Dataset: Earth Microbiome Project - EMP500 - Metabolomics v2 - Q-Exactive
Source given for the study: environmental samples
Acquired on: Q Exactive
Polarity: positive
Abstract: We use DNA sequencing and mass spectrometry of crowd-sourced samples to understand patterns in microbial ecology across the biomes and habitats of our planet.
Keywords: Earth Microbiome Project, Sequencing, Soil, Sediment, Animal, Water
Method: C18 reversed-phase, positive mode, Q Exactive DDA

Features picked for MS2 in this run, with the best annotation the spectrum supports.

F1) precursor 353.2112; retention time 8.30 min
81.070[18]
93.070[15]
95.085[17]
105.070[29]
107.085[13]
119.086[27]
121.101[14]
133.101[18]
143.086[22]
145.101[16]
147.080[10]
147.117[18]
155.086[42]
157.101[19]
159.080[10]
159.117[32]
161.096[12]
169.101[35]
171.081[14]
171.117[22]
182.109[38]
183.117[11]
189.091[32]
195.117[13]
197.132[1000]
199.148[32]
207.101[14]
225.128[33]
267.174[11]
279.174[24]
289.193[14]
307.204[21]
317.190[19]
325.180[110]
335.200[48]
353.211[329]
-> The ion is C23H29O3+. Confidence 0.99.
Assigned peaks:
155.086 C12H11+ loss of C11H18O3
197.132 C15H17+ loss of C8H12O3
325.180 C21H25O3+ loss of C2H4
335.200 C23H27O2+ loss of H2O
353.211 C23H29O3+ precursor

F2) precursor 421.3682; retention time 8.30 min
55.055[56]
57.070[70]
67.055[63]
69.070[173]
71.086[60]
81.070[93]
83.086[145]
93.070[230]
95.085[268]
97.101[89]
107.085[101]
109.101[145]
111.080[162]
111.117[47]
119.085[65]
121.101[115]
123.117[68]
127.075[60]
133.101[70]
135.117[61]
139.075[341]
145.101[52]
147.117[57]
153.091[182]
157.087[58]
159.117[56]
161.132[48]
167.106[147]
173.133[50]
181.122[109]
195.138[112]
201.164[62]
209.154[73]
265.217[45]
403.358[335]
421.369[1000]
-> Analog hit: Cholestan-3-One | CC(C)CCCC(C)C1CCC2C3CCC4CC(=O)CCC4(C)C3CCC12C | [M+H]+ | delta +34.0055 | +H2O2. Ion C27H49O3+, neutral C27H48O3. The formula is firmer than the structure.
Assigned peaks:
55.055 C4H7+
57.070 C4H9+
67.055 C5H7+
69.070 C5H9+
71.086 C5H11+
81.070 C6H9+
83.086 C6H11+
93.070 C7H9+
95.085 C7H11+
97.101 C7H13+
107.085 C8H11+
109.101 C8H13+
111.117 C8H15+
119.085 C9H11+
127.075 C7H11O2+
139.075 C8H11O2+
153.091 C9H13O2+
167.106 C10H15O2+
181.122 C11H17O2+
195.138 C12H19O2+
201.164 C15H21+
209.154 C13H21O2+
421.369 C27H49O3+ precursor

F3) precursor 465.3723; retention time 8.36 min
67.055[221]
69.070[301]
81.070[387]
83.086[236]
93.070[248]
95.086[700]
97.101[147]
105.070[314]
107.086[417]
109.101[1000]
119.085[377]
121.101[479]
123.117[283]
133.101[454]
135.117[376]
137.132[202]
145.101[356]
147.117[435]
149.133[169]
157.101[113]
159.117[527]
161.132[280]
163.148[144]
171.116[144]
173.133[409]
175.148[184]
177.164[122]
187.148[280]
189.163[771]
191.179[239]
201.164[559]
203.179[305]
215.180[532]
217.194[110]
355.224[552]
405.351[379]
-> The ion is C32H49O2+. Class: Prenol lipids. Confidence 0.91.
Assigned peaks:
67.055 C5H7+
69.070 C5H9+
81.070 C6H9+
83.086 C6H11+
93.070 C7H9+
95.086 C7H11+
97.101 C7H13+
105.070 C8H9+
107.086 C8H11+
109.101 C8H13+
119.085 C9H11+
137.132 C10H17+
149.133 C11H17+
157.101 C12H13+
163.148 C12H19+
171.116 C13H15+
175.148 C13H19+
177.164 C13H21+
187.148 C14H19+
189.163 C14H21+
191.179 C14H23+
201.164 C15H21+
203.179 C15H23+
215.180 C16H23+
217.194 C16H25+
405.351 C30H45+ loss of C2H4O2

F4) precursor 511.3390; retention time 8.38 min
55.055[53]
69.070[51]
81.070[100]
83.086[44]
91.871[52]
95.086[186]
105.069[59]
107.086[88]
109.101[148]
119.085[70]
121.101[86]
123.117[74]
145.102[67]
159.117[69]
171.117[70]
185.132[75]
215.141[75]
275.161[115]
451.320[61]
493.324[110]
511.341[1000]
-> Ion C30H48NaO5+, likely [M+Na]+ of C30H48O5; structure open. Confidence 0.98.
Possible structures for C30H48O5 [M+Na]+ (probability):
13% alisol F, CC1CC(C(O)C(C)(C)O)OC2CC3(C)C(=C12)CC(O)C1C2(C)CCC(=O)C(C)(C)C2CCC13C
5% CC1=C(CCC2(C)C(C)CCC3OC4(O)CCC32OC4(C)C)C2(C)CCC(=O)C(C)(C)OC2CC1
3% CC1=C(CC(O)C2=C(C)CCC3OC(C)(C)C(O)CCC23C)C2(C)CCC(=O)C(C)(C)OC2CC1 (in silico)
79% other
Assigned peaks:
55.055 C4H7+
69.070 C5H9+
81.070 C6H9+
83.086 C6H11+
95.086 C7H11+
105.069 C8H9+
107.086 C8H11+
109.101 C8H13+
119.085 C9H11+
171.117 C13H15+
185.132 C14H17+
215.141 C13H20NaO+
275.161 C15H24NaO3+
451.320 C30H43O3+ loss of H5NaO2
511.341 C30H48NaO5+ precursor

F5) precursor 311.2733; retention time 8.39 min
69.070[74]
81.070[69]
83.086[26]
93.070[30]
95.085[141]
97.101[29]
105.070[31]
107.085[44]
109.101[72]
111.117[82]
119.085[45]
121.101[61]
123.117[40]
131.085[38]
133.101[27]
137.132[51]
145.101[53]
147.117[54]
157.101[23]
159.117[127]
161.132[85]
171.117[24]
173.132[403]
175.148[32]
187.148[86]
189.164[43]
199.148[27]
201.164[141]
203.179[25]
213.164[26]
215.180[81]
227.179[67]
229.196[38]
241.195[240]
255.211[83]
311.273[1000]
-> Ion formula probably C23H35+. Confidence 0.78.
Assigned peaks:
69.070 C5H9+
81.070 C6H9+
83.086 C6H11+
93.070 C7H9+
95.085 C7H11+
97.101 C7H13+
105.070 C8H9+
107.085 C8H11+
109.101 C8H13+
111.117 C8H15+
119.085 C9H11+ loss of C14H24
131.085 C10H11+ loss of C13H24
137.132 C10H17+ loss of C13H18
157.101 C12H13+ loss of C11H22
171.117 C13H15+ loss of C10H20
175.148 C13H19+ loss of C10H16
187.148 C14H19+ loss of C9H16
189.164 C14H21+ loss of C9H14
199.148 C15H19+ loss of C8H16
201.164 C15H21+ loss of C8H14
203.179 C15H23+ loss of C8H12
213.164 C16H21+ loss of C7H14
215.180 C16H23+ loss of C7H12
227.179 C17H23+ loss of C6H12
229.196 C17H25+ loss of C6H10
241.195 C18H25+ loss of C5H10
255.211 C19H27+ loss of C4H8
311.273 C23H35+ precursor

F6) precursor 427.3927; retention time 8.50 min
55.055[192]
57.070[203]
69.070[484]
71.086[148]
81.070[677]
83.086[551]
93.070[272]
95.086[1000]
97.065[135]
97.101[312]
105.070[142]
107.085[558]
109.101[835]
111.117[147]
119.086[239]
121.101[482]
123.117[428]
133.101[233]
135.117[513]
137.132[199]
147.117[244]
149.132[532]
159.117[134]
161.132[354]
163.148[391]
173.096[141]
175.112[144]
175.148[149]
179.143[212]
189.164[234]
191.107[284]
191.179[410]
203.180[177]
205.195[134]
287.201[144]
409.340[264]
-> Ion C30H51O+, likely [M+H]+ of C30H50O; structure open. Class: Prenol lipids. Confidence 0.93.
Possible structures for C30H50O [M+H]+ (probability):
48% Friedelin, CC1C(=O)CCC2C1(C)CCC1C2(C)CCC2(C)C3CC(C)(C)CCC3(C)CCC12C
8% Germanicol, CC1(C)C=C2C3CCC4C5(C)CCC(O)C(C)(C)C5CCC4(C)C3(C)CCC2(C)CC1
5% CC1C(=O)CCC2C1(C)CCC1(C)C3(C)CCC4(C)CCC(C)(C)CC4C3CCC21C
3% CC1CC(C)(C)CC2C1CCC1(C)C3CCC4(C)C(C)C(=O)CCC4C3(C)CCC21C
36% other
Assigned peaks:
55.055 C4H7+
57.070 C4H9+
69.070 C5H9+
71.086 C5H11+
81.070 C6H9+
83.086 C6H11+
93.070 C7H9+
95.086 C7H11+
97.065 C6H9O+
97.101 C7H13+
105.070 C8H9+
107.085 C8H11+
109.101 C8H13+
111.117 C8H15+
119.086 C9H11+
137.132 C10H17+
149.132 C11H17+
163.148 C12H19+
173.096 C12H13O+
175.112 C12H15O+
175.148 C13H19+
179.143 C12H19O+
189.164 C14H21+
191.179 C14H23+
203.180 C15H23+
205.195 C15H25+

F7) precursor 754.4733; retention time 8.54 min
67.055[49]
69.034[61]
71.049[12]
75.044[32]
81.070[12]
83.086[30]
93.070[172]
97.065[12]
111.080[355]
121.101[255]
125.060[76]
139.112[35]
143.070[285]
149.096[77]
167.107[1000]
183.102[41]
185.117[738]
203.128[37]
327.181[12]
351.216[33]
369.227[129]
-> Ion C40H68NO12+, likely [M+NH4]+ of C40H64O12; structure open. Class: Macrolides and analogues. Confidence 1.00.
Possible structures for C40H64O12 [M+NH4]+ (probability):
30% Nonactin, CC1CC2CCC(O2)C(C)C(=O)OC(C)CC2CCC(O2)C(C)C(=O)OC(C)CC2CCC(O2)C(C)C(=O)OC(C)CC2CCC(O2)C(C)C(=O)O1
70% other
Assigned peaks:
67.055 C5H7+
69.034 C4H5O+
93.070 C7H9+
111.080 C7H11O+
125.060 C7H9O2+
143.070 C7H11O3+
149.096 C10H13O+
167.107 C10H15O2+
183.102 C10H15O3+
185.117 C10H17O3+
369.227 C20H33O6+

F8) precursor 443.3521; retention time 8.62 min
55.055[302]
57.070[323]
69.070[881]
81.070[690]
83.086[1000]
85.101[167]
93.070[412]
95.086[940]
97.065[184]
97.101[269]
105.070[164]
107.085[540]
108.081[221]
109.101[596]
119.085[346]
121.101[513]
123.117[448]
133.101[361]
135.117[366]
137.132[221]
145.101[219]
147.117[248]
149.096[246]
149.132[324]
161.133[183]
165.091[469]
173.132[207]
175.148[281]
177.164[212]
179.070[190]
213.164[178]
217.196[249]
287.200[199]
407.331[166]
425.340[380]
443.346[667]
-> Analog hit: 24(S)-hydroxycholesterol | CC(C)C(O)CCC(C)C1CCC2C3CC=C4CC(O)CCC4(C)C3CCC12C | [M+H-H2O]+ | delta +58.0055 | +C2H2O2. Ion formula C29H47O3+. Treat the relationship as a lead only.
Assigned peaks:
55.055 C4H7+
57.070 C4H9+
69.070 C5H9+
81.070 C6H9+
83.086 C6H11+
93.070 C7H9+
95.086 C7H11+
97.101 C7H13+
105.070 C8H9+
107.085 C8H11+
109.101 C8H13+
119.085 C9H11+
137.132 C10H17+
149.132 C11H17+
165.091 C10H13O2+
175.148 C13H19+
177.164 C13H21+
213.164 C16H21+
217.196 C16H25+
287.200 C19H27O2+ loss of C10H20O
425.340 C29H45O2+ loss of H2O

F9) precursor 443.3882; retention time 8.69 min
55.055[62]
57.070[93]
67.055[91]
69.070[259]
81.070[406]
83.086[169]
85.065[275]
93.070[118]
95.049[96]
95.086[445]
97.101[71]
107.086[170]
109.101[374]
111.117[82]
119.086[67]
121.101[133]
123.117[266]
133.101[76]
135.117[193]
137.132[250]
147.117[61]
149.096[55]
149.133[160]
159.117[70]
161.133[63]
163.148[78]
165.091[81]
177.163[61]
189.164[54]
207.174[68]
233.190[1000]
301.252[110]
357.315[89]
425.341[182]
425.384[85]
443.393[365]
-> The ion is C30H51O2+. Confidence 1.00.
Assigned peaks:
55.055 C4H7+
57.070 C4H9+
67.055 C5H7+
69.070 C5H9+
81.070 C6H9+
83.086 C6H11+
85.065 C5H9O+
93.070 C7H9+
95.049 C6H7O+
95.086 C7H11+
97.101 C7H13+
107.086 C8H11+
109.101 C8H13+
111.117 C8H15+
119.086 C9H11+
137.132 C10H17+
149.096 C10H13O+
149.133 C11H17+
163.148 C12H19+
165.091 C10H13O2+
177.163 C13H21+
189.164 C14H21+
207.174 C14H23O+
233.190 C16H25O+
301.252 C21H33O+ loss of C9H18O
357.315 C25H41O+ loss of C5H10O
443.393 C30H51O2+ precursor

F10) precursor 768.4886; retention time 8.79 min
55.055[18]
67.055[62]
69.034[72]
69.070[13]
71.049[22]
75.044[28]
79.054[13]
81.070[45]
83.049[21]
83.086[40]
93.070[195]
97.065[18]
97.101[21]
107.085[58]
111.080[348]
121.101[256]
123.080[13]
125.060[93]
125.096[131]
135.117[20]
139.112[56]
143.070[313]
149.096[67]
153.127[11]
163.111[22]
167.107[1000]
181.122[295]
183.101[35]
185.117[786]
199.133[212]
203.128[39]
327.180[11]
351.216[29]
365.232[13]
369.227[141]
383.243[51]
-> Monactin, C41H66O12, [M+NH4]+, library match (level 2). SMILES C1CC2CC(C)OC(=O)C(C)C3CCC(CC(C)OC(=O)C(C)C4CCC(CC(CC)OC(=O)C(C)C5CCC(CC(C)OC(=O)C(C)C1O2)O5)O4)O3. Belongs to Macrolides and analogues.
Assigned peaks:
55.055 C4H7+
67.055 C5H7+
69.034 C4H5O+
69.070 C5H9+
71.049 C4H7O+
79.054 C6H7+
81.070 C6H9+
83.049 C5H7O+
83.086 C6H11+
93.070 C7H9+
97.065 C6H9O+
97.101 C7H13+
107.085 C8H11+
111.080 C7H11O+
125.060 C7H9O2+
125.096 C8H13O+
143.070 C7H11O3+
149.096 C10H13O+
167.107 C10H15O2+
181.122 C11H17O2+
183.101 C10H15O3+
185.117 C10H17O3+
199.133 C11H19O3+
203.128 C10H19O4+
351.216 C20H31O5+
369.227 C20H33O6+
383.243 C21H35O6+

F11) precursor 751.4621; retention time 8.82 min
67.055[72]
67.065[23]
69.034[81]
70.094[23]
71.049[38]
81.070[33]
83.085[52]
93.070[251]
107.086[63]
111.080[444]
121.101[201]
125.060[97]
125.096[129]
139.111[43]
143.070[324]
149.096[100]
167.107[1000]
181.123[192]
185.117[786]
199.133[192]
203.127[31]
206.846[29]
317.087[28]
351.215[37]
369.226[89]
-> Level 2: Monactin | C41H66O12 | [M+H]+ | CCC1CC2CCC(O2)C(C)C(=O)OC(C)CC2CCC(O2)C(C)C(=O)OC(C)CC2CCC(O2)C(C)C(=O)OC(C)CC2CCC(O2)C(C)C(=O)O1. (Phenylpropanoids and polyketides > Macrolides and analogues).
Assigned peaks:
71.049 C4H7O+
81.070 C6H9+
83.085 C6H11+
93.070 C7H9+
107.086 C8H11+
111.080 C7H11O+
125.060 C7H9O2+
125.096 C8H13O+
139.111 C9H15O+
143.070 C7H11O3+
149.096 C10H13O+
167.107 C10H15O2+
181.123 C11H17O2+
185.117 C10H17O3+
199.133 C11H19O3+

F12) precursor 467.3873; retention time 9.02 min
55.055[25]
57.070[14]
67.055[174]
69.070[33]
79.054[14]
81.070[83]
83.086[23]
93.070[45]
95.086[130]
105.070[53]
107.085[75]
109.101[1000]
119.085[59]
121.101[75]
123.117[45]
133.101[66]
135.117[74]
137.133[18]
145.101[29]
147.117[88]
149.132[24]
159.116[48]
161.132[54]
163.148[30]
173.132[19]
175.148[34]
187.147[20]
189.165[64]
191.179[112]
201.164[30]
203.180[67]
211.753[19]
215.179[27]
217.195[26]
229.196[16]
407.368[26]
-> The ion is C32H51O2+. Class: Prenol lipids. Confidence 1.00.
Assigned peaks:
67.055 C5H7+
81.070 C6H9+
93.070 C7H9+
95.086 C7H11+
105.070 C8H9+
107.085 C8H11+
109.101 C8H13+
119.085 C9H11+
189.165 C14H21+
191.179 C14H23+
203.180 C15H23+

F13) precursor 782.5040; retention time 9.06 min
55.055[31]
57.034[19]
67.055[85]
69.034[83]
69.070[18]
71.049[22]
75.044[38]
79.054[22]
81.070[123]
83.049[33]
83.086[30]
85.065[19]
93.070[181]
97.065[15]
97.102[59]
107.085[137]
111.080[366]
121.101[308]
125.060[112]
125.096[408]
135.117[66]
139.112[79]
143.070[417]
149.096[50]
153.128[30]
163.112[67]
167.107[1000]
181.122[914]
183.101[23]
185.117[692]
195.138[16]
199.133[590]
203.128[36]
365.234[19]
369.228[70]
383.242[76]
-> Dinactin, C42H68O12, [M+NH4]+, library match (level 2). SMILES C1(=O)OC(CC)CC2CCC(O2)C(C)C(=O)OC(C)CC2CCC(O2)C(C)C(=O)OC(CC)CC2CCC(O2)C(C)C(=O)OC(C)CC2CCC(O2)C1C. Belongs to Phenylpropanoids and polyketides / Macrolides and analogues.
Assigned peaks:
55.055 C4H7+
67.055 C5H7+
69.034 C4H5O+
69.070 C5H9+
71.049 C4H7O+
79.054 C6H7+
81.070 C6H9+
83.049 C5H7O+
83.086 C6H11+
93.070 C7H9+
97.065 C6H9O+
97.102 C7H13+
107.085 C8H11+
111.080 C7H11O+
125.060 C7H9O2+
125.096 C8H13O+
139.112 C9H15O+
143.070 C7H11O3+
163.112 C11H15O+
167.107 C10H15O2+
181.122 C11H17O2+
185.117 C10H17O3+
199.133 C11H19O3+
203.128 C10H19O4+
369.228 C20H33O6+
383.242 C21H35O6+

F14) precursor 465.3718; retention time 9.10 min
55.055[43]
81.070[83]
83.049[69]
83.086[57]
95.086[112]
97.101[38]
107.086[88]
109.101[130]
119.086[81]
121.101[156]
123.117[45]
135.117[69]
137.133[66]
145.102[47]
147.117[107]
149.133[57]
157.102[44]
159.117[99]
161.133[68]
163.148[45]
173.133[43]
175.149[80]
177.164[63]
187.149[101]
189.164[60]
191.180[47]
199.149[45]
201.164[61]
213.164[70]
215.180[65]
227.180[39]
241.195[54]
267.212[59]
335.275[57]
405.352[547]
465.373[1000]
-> The ion is C32H49O2+. Confidence 0.99.
Assigned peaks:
55.055 C4H7+
81.070 C6H9+
83.049 C5H7O+
83.086 C6H11+
95.086 C7H11+
97.101 C7H13+
107.086 C8H11+
109.101 C8H13+
119.086 C9H11+
137.133 C10H17+
149.133 C11H17+
157.102 C12H13+
163.148 C12H19+
177.164 C13H21+
187.149 C14H19+
189.164 C14H21+
191.180 C14H23+
199.149 C15H19+
201.164 C15H21+
213.164 C16H21+
215.180 C16H23+
241.195 C18H25+
267.212 C20H27+ loss of C12H22O2
405.352 C30H45+ loss of C2H4O2
465.373 C32H49O2+ precursor

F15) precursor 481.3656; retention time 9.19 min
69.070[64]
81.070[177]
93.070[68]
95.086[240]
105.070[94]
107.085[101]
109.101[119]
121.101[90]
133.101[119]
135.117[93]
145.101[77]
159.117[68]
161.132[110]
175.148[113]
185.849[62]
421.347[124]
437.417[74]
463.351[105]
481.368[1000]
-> C32H49O3+ fits the precursor and fragments; [M+H]+ of C32H48O3. Structure not assigned.
Assigned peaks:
69.070 C5H9+
81.070 C6H9+
93.070 C7H9+
95.086 C7H11+
105.070 C8H9+
107.085 C8H11+
109.101 C8H13+
175.148 C13H19+
421.347 C30H45O+ loss of C2H4O2
481.368 C32H49O3+ precursor

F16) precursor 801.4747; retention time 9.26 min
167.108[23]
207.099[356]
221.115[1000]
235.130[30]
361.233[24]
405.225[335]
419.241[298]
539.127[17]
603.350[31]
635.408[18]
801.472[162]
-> C43H70O12, seen as [M+Na]+. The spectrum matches Trinactin, CCC1CC2CCC(O2)C(C)C(=O)OC(CC)CC2CCC(O2)C(C)C(=O)OC(CC)CC2CCC(O2)C(C)C(=O)OC(C)CC2CCC(O2)C(C)C(=O)O1 (MSI level 2). Class: Macrolides and analogues.
Assigned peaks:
207.099 C10H16NaO3+
221.115 C11H18NaO3+
405.225 C21H34NaO6+
419.241 C22H36NaO6+
603.350 C32H52NaO9+ loss of C11H18O3
801.472 C43H70NaO12+ precursor

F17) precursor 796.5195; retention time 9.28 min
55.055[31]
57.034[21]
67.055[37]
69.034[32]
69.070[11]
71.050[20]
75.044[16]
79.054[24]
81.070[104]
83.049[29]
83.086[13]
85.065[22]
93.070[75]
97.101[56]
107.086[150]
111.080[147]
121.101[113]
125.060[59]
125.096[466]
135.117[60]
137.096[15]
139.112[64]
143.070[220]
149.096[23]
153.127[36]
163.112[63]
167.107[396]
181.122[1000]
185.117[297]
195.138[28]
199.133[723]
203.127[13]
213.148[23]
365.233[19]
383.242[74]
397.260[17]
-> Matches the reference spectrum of Trinactin. Formula C43H70O12, ion [M+NH4]+, structure CCC1CC2CCC(O2)C(C)C(=O)OC(CC)CC2CCC(O2)C(C)C(=O)OC(CC)CC2CCC(O2)C(C)C(=O)OC(C)CC2CCC(O2)C(C)C(=O)O1. (Phenylpropanoids and polyketides / Macrolides and analogues).
Assigned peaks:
55.055 C4H7+
57.034 C3H5O+
67.055 C5H7+
69.034 C4H5O+
69.070 C5H9+
71.050 C4H7O+
79.054 C6H7+
81.070 C6H9+
83.049 C5H7O+
83.086 C6H11+
85.065 C5H9O+
93.070 C7H9+
97.101 C7H13+
107.086 C8H11+
111.080 C7H11O+
125.060 C7H9O2+
125.096 C8H13O+
137.096 C9H13O+
139.112 C9H15O+
143.070 C7H11O3+
153.127 C10H17O+
163.112 C11H15O+
167.107 C10H15O2+
181.122 C11H17O2+
185.117 C10H17O3+
199.133 C11H19O3+
203.127 C10H19O4+
365.233 C21H33O5+
383.242 C21H35O6+

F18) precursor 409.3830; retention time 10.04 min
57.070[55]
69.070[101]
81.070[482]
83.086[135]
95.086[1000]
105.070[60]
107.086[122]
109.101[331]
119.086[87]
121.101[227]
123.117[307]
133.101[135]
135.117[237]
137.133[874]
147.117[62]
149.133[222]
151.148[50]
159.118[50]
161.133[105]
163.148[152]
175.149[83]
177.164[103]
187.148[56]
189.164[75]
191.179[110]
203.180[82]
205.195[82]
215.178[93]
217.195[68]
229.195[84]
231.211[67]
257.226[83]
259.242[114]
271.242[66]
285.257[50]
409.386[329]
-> The ion is C30H49+. Confidence 1.00.
Assigned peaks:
57.070 C4H9+
69.070 C5H9+
81.070 C6H9+
83.086 C6H11+
95.086 C7H11+
105.070 C8H9+
107.086 C8H11+
109.101 C8H13+
119.086 C9H11+
137.133 C10H17+
149.133 C11H17+
151.148 C11H19+
163.148 C12H19+
175.149 C13H19+
177.164 C13H21+
187.148 C14H19+
189.164 C14H21+
191.179 C14H23+
203.180 C15H23+
205.195 C15H25+
217.195 C16H25+ loss of C14H24
229.195 C17H25+ loss of C13H24
231.211 C17H27+ loss of C13H22
257.226 C19H29+ loss of C11H20
259.242 C19H31+ loss of C11H18
271.242 C20H31+ loss of C10H18
409.386 C30H49+ precursor

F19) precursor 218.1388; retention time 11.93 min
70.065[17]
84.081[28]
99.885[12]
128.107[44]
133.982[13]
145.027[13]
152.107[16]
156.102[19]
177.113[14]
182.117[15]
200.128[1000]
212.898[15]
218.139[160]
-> The ion is C10H20NO4+. Confidence 1.00.
Assigned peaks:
128.107 C7H14NO+ loss of C3H6O3
200.128 C10H18NO3+ loss of H2O
218.139 C10H20NO4+ precursor

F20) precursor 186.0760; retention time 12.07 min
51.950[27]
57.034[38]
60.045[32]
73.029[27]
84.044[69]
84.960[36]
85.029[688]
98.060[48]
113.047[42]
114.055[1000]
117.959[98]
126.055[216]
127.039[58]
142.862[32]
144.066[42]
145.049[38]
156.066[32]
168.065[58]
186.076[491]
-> The ion is C8H12NO4+. Confidence 0.99.
Assigned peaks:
84.044 C4H6NO+ loss of C4H6O3
85.029 C4H5O2+ loss of C4H7NO2
98.060 C5H8NO+ loss of C3H4O3
114.055 C5H8NO2+ loss of C3H4O2
126.055 C6H8NO2+ loss of C2H4O2
127.039 C6H7O3+ loss of C2H5NO
144.066 C6H10NO3+ loss of C2H2O
168.065 C8H10NO3+ loss of H2O
186.076 C8H12NO4+ precursor

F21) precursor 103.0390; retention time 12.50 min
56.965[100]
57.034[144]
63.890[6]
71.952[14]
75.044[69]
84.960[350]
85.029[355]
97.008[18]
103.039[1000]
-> Ion C4H7O3+, likely [M+H]+ of C4H6O3; structure open. Confidence 0.98.
Possible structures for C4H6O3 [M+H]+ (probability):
8% Acetoacetic acid, CC(=O)CC(=O)O
6% O=C1CC(O)CO1
5% 3,4-dihydroxybut-3-en-2-one, CC(=O)C(O)=CO
81% other
Assigned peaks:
57.034 C3H5O+ loss of CH2O2
75.044 C3H7O2+ loss of CO
85.029 C4H5O2+ loss of H2O
103.039 C4H7O3+ precursor
